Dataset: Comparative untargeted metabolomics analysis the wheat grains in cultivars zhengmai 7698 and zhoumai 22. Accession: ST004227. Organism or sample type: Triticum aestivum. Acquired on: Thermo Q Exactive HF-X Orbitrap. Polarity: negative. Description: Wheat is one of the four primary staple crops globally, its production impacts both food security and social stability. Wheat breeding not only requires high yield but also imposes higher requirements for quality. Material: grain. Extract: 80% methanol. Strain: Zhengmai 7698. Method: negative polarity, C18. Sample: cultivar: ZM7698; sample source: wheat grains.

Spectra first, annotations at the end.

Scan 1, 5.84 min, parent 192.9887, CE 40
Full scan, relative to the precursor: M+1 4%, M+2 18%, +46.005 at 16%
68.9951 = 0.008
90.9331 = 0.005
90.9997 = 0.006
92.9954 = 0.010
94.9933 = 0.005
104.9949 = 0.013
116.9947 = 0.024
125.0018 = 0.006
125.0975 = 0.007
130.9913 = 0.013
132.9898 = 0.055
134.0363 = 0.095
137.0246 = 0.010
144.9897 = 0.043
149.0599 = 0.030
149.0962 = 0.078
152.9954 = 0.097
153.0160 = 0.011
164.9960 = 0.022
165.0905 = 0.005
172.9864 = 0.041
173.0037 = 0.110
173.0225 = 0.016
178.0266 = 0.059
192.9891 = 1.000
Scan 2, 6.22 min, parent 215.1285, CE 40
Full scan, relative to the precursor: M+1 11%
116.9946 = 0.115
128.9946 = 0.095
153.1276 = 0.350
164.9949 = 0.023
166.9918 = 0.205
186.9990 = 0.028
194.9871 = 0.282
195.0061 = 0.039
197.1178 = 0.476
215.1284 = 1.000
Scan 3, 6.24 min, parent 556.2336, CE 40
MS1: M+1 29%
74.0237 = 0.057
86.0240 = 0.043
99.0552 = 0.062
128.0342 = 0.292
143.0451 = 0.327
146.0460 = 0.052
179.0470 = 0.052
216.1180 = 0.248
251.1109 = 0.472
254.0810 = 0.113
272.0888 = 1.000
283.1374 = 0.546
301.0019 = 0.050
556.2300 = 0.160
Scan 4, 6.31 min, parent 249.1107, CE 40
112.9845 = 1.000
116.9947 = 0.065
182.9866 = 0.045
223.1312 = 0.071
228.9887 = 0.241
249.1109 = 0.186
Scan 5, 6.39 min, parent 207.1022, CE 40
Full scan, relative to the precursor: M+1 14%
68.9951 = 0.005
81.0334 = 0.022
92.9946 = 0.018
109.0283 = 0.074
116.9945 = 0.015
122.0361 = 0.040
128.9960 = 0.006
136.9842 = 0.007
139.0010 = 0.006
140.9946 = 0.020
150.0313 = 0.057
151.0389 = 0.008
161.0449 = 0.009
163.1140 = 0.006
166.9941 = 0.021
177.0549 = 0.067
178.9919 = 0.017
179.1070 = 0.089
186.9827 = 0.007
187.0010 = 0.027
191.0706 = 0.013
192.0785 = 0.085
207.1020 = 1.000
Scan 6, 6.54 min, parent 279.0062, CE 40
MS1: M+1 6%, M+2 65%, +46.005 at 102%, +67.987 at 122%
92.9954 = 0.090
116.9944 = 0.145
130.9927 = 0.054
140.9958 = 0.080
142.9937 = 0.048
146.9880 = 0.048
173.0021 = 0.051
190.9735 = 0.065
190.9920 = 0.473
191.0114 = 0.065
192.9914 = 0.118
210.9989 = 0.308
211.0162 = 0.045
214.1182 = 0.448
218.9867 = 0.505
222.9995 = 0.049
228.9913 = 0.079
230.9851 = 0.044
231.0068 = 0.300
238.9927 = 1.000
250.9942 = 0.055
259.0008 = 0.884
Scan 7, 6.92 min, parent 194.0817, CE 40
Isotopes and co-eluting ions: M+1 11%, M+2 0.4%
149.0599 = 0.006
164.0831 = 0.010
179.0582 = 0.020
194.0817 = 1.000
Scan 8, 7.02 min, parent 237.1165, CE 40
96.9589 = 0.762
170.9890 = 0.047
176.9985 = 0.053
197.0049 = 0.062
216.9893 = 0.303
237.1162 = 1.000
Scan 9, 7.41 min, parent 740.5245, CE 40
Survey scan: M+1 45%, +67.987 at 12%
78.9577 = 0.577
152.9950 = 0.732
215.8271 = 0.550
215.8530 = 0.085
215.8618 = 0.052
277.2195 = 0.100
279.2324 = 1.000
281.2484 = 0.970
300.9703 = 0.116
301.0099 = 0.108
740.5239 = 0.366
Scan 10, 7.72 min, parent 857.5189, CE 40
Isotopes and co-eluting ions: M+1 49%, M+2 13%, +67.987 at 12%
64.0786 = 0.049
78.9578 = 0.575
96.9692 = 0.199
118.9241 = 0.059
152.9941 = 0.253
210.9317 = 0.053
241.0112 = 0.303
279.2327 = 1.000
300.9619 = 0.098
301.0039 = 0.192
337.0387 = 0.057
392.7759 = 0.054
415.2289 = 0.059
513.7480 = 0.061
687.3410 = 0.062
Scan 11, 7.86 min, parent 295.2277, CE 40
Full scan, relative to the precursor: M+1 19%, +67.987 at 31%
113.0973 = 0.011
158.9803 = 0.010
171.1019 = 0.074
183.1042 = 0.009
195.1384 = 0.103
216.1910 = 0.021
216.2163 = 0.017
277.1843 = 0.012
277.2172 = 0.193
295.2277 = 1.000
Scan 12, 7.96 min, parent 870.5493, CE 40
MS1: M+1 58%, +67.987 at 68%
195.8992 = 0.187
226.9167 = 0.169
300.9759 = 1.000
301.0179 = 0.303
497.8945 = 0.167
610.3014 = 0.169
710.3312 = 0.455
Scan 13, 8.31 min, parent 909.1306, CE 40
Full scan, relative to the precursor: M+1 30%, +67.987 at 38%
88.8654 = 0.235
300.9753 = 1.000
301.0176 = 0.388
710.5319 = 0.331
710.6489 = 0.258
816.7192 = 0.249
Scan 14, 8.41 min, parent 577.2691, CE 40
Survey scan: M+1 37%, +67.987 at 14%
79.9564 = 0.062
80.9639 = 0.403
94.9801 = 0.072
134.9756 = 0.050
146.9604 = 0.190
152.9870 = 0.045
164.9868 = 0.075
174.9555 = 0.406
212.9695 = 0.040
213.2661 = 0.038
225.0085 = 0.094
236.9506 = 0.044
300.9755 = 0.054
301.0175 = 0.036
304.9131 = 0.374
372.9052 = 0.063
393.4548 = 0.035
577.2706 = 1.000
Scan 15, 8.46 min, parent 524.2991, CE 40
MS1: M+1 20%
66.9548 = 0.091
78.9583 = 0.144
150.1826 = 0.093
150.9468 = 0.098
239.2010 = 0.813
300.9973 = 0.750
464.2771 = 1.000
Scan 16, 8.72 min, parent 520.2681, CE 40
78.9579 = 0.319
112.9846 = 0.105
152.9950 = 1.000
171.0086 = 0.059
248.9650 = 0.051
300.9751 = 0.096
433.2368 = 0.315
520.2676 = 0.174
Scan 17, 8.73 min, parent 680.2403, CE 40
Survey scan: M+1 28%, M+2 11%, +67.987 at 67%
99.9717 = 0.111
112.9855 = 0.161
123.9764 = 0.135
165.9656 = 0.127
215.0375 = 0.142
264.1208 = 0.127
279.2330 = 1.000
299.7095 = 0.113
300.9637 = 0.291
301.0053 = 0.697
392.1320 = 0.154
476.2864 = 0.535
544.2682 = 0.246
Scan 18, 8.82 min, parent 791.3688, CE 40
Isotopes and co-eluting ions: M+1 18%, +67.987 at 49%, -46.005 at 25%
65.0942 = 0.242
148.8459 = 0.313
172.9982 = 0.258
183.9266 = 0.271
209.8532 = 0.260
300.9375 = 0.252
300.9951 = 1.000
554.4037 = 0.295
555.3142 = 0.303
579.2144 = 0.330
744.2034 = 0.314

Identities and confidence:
1 (192.9887): No annotation.
2 (215.1285): Fragments: 197.1178 C11H17O3-, 153.1276 C10H17O-. Likely formula C11H20O4 ([M-H]-, ion C11H19O4-). Estimated probability 1.00.
Chance of each structure for C11H20O4 [M-H]-: Undecanedioic acid, O=C(O)CCCCCCCCCC(=O)O (0.29); none of these (0.71)
3 (556.2336): The ion is C25H38N3O9S-. Class: Carboxylic acids and derivatives.
4 (249.1107): Likely formula C12H20O4 ([M+Na-2H]-, ion C12H18NaO4-). Another ion of the same compound would help confirm this.
5 (207.1022): Tentative composition C12H15O3-.
6 (279.0062): No annotation.
7 (194.0817): Likely formula C10H13NO3 ([M-H]-, ion C10H12NO3-). Estimated probability 0.99.
Chance of each structure for C10H13NO3 [M-H]-: 2-tert-butyl-4-nitrophenol, CC(C)(C)c1cc([N+](=O)[O-])ccc1O (0.15); none of these (0.85)
8 (237.1165): Likely formula C10H22O4S ([M-H]-, ion C10H21O4S-).
Chance of each structure for C10H22O4S [M-H]-: decyl hydrogen sulfate, CCCCCCCCCCOS(=O)(=O)O (0.24); decan-2-yl hydrogen sulfate, CCCCCCCCC(C)OS(=O)(=O)O (0.03); none of these (0.73)
9 (740.5245): Fragment formulas: 301.0099 C11H10O8P-, 152.9950 C3H6O5P-, 78.9577 O3P-. Likely formula C41H76NO8P ([M-H]-, ion C41H75NO8P-). Estimated probability 0.95.
10 (857.5189): Fragment formulas: 152.9941 C3H6O5P-, 78.9578 O3P-. phosphatidylinositol; PI 18:2_18:2; C45H79O13P; [M-H]-. Chain lengths come from the fragments; sn-positions and double-bond positions are open.
11 (295.2277): Fragments: 195.1384 C12H19O2-, 171.1019 C9H15O3-, 113.0973 C7H13O-. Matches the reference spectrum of FA 18:2;O: C18H32O3, ion [M-H]-.
12 (870.5493): No confident match or formula.
13 (909.1306): No confident match or formula.
14 (577.2691): No annotation.
15 (524.2991): [M+HCOO]- of LPC 15:1, C23H46NO7P (rule-based lipid annotation).
16 (520.2681): Fragments: 152.9950 C3H6O5P-, 78.9579 O3P-. Likely formula C24H44NO9P ([M-H]-, ion C24H43NO9P-). Class: Glycerophospholipids. Estimated probability 0.98.
17 (680.2403): Not annotated.
18 (791.3688): No annotation.
